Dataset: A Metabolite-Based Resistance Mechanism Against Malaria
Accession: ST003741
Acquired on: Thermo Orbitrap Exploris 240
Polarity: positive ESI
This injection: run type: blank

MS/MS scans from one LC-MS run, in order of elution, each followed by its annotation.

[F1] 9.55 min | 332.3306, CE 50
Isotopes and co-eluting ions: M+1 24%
58.0650 = 393 C3H8N+; 91.0541 = 999 C7H7+; 240.2684 = 240 C16H34N+ (loss of C7H8); 332.3307 = 679 C23H42N+ (precursor)
What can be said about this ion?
[M]+ of C23H42N: Benzyl-dimethyl-tetradecylammonium, CCCCCCCCCCCCCC[N+](C)(C)Cc1ccccc1, or an isomer much like it.
Ranked candidates for C23H42N [M]+: Benzyl-dimethyl-tetradecylammonium, CCCCCCCCCCCCCC[N+](C)(C)Cc1ccccc1 0.97; not listed 0.03

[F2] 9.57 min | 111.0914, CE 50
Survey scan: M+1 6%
42.0338 = 15 C2H4N+ (loss of C4H7N); 64.0763 = 6; 70.0651 = 203 C4H8N+ (loss of C2H3N); 111.0916 = 999 C6H11N2+ (precursor)
What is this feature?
The ion is C6H11N2+.

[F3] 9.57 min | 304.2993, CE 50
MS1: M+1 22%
58.0650 = 350 C3H8N+; 91.0541 = 999 C7H7+; 212.2372 = 256 C14H30N+ (loss of C7H8); 224.1749 = 28; 304.3001 = 626 C21H38N+ (precursor)
What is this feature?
[M]+ of C21H38N: Benzododecinium, CCCCCCCCCCCC[N+](C)(C)Cc1ccccc1, or an isomer much like it.
Ranked candidates for C21H38N [M]+: Benzododecinium, CCCCCCCCCCCC[N+](C)(C)Cc1ccccc1 0.97; not listed 0.03

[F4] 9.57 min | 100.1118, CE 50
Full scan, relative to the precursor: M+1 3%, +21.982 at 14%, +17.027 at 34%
55.0543 = 189 C4H7+ (loss of C2H7N); 59.8907 = 76; 83.0856 = 186 C6H11+ (loss of NH3); 90.0297 = 82; 97.8730 = 74; 100.1118 = 999 C6H14N+ (precursor)
Identity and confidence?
The ion is C6H14N+.

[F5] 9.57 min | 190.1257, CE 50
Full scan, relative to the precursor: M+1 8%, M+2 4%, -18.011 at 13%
57.0697 = 655 C4H9+ (loss of C5H11NOS); 78.0014 = 724 CH4NOS+ (loss of C8H16); 134.0632 = 757 C5H12NOS+ (loss of C4H8); 190.1259 = 999 C9H20NOS+ (precursor)
Which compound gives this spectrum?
Ion C9H20NOS+, likely [M+H]+ of C9H19NOS; structure open.

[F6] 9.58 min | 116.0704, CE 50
70.0650 = 947 C4H8N+ (loss of CH2O2); 72.0807 = 999 C4H10N+ (loss of CO2); 108.8652 = 134; 116.0706 = 313 C5H10NO2+ (precursor)
Which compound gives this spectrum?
The ion is C5H10NO2+.
Ranked candidates for C5H9NO2 [M+H]+: 3-amino-4,4-dimethyloxetan-2-one, CC1(C)OC(=O)C1N 0.12; Proline, O=C(O)C1CCCN1 0.05; 4-methyl-3-(methylamino)oxetan-2-one, CNC1C(=O)OC1C (in silico) 0.05; not listed 0.78

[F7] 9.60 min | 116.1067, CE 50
70.0651 = 999 C4H8N+ (loss of C2H6O); 72.0807 = 868 C4H10N+ (loss of C2H4O); 73.0661 = 139; 94.0291 = 115; 95.0838 = 158; 116.1072 = 235 C6H14NO+ (precursor)
Annotation?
The ion is C6H14NO+.

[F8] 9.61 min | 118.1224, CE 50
46.0650 = 186 C2H8N+ (loss of C4H8O); 55.0543 = 286 C4H7+ (loss of C2H9NO); 58.0651 = 508 C3H8N+ (loss of C3H8O); 59.0728 = 792; 72.0807 = 999 C4H10N+ (loss of C2H6O); 118.1226 = 315 C6H16NO+ (precursor)
What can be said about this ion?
The ion is C6H16NO+.
Ranked candidates for C6H16NO [M]+: 2-methylcholine, CC(O)C[N+](C)(C)C 0.10; not listed 0.90

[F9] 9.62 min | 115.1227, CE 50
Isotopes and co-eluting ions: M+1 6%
44.0494 = 32; 55.0542 = 222 C4H7+ (loss of C2H8N2); 70.0649 = 32; 72.0807 = 999 C4H10N+ (loss of C2H5N); 77.8710 = 35; 87.0919 = 46 C4H11N2+ (loss of C2H4); 98.0967 = 79 C6H12N+ (loss of NH3); 99.8504 = 25; 115.1231 = 108 C6H15N2+ (precursor)
What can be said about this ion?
Ion C6H15N2+, likely [M+H]+ of C6H14N2; structure open.
Ranked candidates for C6H14N2 [M+H]+: 2,4,5-trimethylimidazolidine, CC1NC(C)C(C)N1 0.05; 2-methyl-1,3-diazepane, CC1NCCCCN1 0.04; N'-ethenylbutane-1,4-diamine, C=CNCCCCN 0.04; 2-(aziridin-1-yl)-2-methylpropan-1-amine, CC(C)(CN)N1CC1 0.03; not listed 0.84

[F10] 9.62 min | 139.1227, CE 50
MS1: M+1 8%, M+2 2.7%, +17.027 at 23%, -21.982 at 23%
42.0338 = 44 C2H4N+ (loss of C6H11N); 70.0654 = 84 C4H8N+ (loss of C4H7N); 92.1101 = 60; 98.0965 = 78 C6H12N+ (loss of C2H3N); 111.0918 = 109 C6H11N2+ (loss of C2H4); 120.9686 = 36; 121.0389 = 43; 139.1229 = 999 C8H15N2+ (precursor)
Which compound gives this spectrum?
The ion is C8H15N2+.

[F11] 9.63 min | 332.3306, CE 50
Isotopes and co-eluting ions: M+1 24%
58.0650 = 371 C3H8N+; 91.0541 = 999 C7H7+; 102.0557 = 14; 240.2684 = 242 C16H34N+ (loss of C7H8); 332.3311 = 620 C23H42N+ (precursor)
What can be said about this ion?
[M]+ of C23H42N: Benzyl-dimethyl-tetradecylammonium, CCCCCCCCCCCCCC[N+](C)(C)Cc1ccccc1, or an isomer much like it. Likely class: Benzene and substituted derivatives.
Ranked candidates for C23H42N [M]+: Benzyl-dimethyl-tetradecylammonium, CCCCCCCCCCCCCC[N+](C)(C)Cc1ccccc1 0.97; not listed 0.03

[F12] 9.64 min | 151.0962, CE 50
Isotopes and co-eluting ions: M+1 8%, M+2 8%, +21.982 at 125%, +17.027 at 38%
45.0334 = 999 C2H5O+ (loss of C4H10O3); 110.1479 = 345; 122.9588 = 342
What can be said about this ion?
The ion is C6H15O4+.
Ranked candidates for C6H14O4 [M+H]+: Triethylene glycol, OCCOCCOCCO 0.25; 2,4-dimethoxybutane-1,3-diol, COCC(O)C(CO)OC 0.04; not listed 0.71

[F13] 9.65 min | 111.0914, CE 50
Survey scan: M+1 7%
42.0338 = 8 C2H4N+ (loss of C4H7N); 43.0540 = 7; 70.0651 = 179 C4H8N+ (loss of C2H3N); 96.0608 = 6; 106.9346 = 6; 111.0916 = 999 C6H11N2+ (precursor)
Annotation?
The ion is C6H11N2+.

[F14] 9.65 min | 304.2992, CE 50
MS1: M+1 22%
58.0650 = 321 C3H8N+; 91.0541 = 999 C7H7+; 212.2373 = 195 C14H30N+ (loss of C7H8); 236.0431 = 27; 256.2220 = 29; 304.3000 = 537 C21H38N+ (precursor)
What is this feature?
[M]+ of C21H38N: Benzododecinium, CCCCCCCCCCCC[N+](C)(C)Cc1ccccc1, or an isomer much like it.
Ranked candidates for C21H38N [M]+: Benzododecinium, CCCCCCCCCCCC[N+](C)(C)Cc1ccccc1 0.97; not listed 0.03

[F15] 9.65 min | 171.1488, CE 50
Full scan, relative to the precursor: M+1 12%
46.0651 = 896 C2H8N+ (loss of C7H11NO); 55.0543 = 294 C4H7+ (loss of C5H12N2O); 72.0443 = 999 C3H6NO+ (loss of C6H13N); 89.0709 = 580 C3H9N2O+ (loss of C6H10); 171.1492 = 643 C9H19N2O+ (precursor)
What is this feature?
[M+H]+ of C9H18N2O: 3-Cyclohexyl-1,1-dimethylurea, CN(C)C(=O)NC1CCCCC1.
Ranked candidates for C9H18N2O [M+H]+: 3-Cyclohexyl-1,1-dimethylurea, CN(C)C(=O)NC1CCCCC1 0.92; not listed 0.08

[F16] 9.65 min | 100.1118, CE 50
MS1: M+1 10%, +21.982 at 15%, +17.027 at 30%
55.0543 = 195 C4H7+ (loss of C2H7N); 83.0856 = 131 C6H11+ (loss of NH3); 100.1120 = 999 C6H14N+ (precursor)
Which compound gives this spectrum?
The ion is C6H14N+.

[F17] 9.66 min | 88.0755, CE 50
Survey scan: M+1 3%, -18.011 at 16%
43.0179 = 258 C2H3O+ (loss of C2H7N); 70.0651 = 535 C4H8N+ (loss of H2O); 71.0493 = 78 C4H7O+ (loss of NH3); 88.0756 = 999 C4H10NO+ (precursor)
Best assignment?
The ion is C4H10NO+. Possibly formed in the source.

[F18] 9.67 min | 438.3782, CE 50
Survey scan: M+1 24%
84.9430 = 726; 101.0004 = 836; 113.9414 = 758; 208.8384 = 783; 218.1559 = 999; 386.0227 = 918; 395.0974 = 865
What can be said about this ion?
No confident match or formula.

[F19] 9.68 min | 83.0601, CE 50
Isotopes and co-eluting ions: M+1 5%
42.0338 = 999 C2H4N+ (loss of C2H3N); 47.9235 = 34; 61.0677 = 32; 83.0603 = 327 C4H7N2+ (precursor)
What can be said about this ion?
The ion is C4H7N2+.

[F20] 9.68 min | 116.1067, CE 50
70.0651 = 876 C4H8N+ (loss of C2H6O); 72.0807 = 999 C4H10N+ (loss of C2H4O); 73.0838 = 135; 116.1078 = 184 C6H14NO+ (precursor)
What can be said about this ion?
The ion is C6H14NO+.

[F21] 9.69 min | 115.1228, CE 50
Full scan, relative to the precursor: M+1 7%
44.0494 = 28; 55.0542 = 197 C4H7+ (loss of C2H8N2); 70.0655 = 24; 72.0807 = 999 C4H10N+ (loss of C2H5N); 98.0965 = 70 C6H12N+ (loss of NH3); 115.1230 = 109 C6H15N2+ (precursor)
Which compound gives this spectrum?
Ion C6H15N2+, likely [M+H]+ of C6H14N2; structure open.
Ranked candidates for C6H14N2 [M+H]+: 2,4,5-trimethylimidazolidine, CC1NC(C)C(C)N1 0.05; 2-methyl-1,3-diazepane, CC1NCCCCN1 0.04; N'-ethenylbutane-1,4-diamine, C=CNCCCCN 0.04; 2-(aziridin-1-yl)-2-methylpropan-1-amine, CC(C)(CN)N1CC1 0.03; not listed 0.84

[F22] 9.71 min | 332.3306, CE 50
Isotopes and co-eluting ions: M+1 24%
58.0650 = 390 C3H8N+; 60.0342 = 12; 77.9161 = 14; 91.0541 = 999 C7H7+; 122.8334 = 12; 229.7772 = 11; 240.2683 = 247 C16H34N+ (loss of C7H8); 332.3314 = 484 C23H42N+ (precursor)
What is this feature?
The ion is C23H42N+. Likely class: Benzene and substituted derivatives.

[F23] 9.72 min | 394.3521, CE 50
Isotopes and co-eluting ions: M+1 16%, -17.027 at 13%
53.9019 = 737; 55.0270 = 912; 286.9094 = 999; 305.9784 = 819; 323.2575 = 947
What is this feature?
No confident match or formula.

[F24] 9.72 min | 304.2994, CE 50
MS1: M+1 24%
50.9232 = 28; 58.0651 = 293 C3H8N+; 91.0541 = 999 C7H7+; 212.2374 = 234 C14H30N+ (loss of C7H8); 236.9652 = 26; 304.3000 = 500 C21H38N+ (precursor)
Best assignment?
The ion is C21H38N+.

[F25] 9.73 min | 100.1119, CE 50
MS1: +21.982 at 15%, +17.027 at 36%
55.0544 = 321 C4H7+ (loss of C2H7N); 83.0857 = 135 C6H11+ (loss of NH3); 100.1121 = 999 C6H14N+ (precursor)
What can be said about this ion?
The ion is C6H14N+.

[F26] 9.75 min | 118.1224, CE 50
46.0651 = 128 C2H8N+ (loss of C4H8O); 55.0541 = 253 C4H7+ (loss of C2H9NO); 58.0651 = 425 C3H8N+ (loss of C3H8O); 59.0729 = 964; 72.0808 = 999 C4H10N+ (loss of C2H6O); 92.9498 = 127; 118.1229 = 356 C6H16NO+ (precursor)
Best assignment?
The ion is C6H16NO+. Likely class: Organonitrogen compounds.
Ranked candidates for C6H16NO [M]+: 2-methylcholine, CC(O)C[N+](C)(C)C 0.10; not listed 0.90

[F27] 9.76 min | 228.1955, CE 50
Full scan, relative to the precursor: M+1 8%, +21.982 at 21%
55.0543 = 999 C4H7+ (loss of C9H19NO2); 95.0851 = 938 C7H11+ (loss of C6H15NO2); 186.9207 = 833
What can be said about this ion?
The ion is C13H26NO2+.

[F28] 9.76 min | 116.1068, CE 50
40.9913 = 124; 70.0650 = 999 C4H8N+ (loss of C2H6O); 72.0806 = 969 C4H10N+ (loss of C2H4O); 98.0962 = 206 C6H12N+ (loss of H2O); 116.1071 = 149 C6H14NO+ (precursor)
Best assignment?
The ion is C6H14NO+.

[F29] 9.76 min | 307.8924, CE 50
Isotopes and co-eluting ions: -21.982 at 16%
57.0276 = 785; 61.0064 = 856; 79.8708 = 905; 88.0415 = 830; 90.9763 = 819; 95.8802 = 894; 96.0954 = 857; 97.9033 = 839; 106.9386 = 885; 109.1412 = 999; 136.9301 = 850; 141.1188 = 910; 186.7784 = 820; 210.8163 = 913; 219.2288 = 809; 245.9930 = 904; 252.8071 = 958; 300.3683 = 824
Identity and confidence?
No confident match or formula.
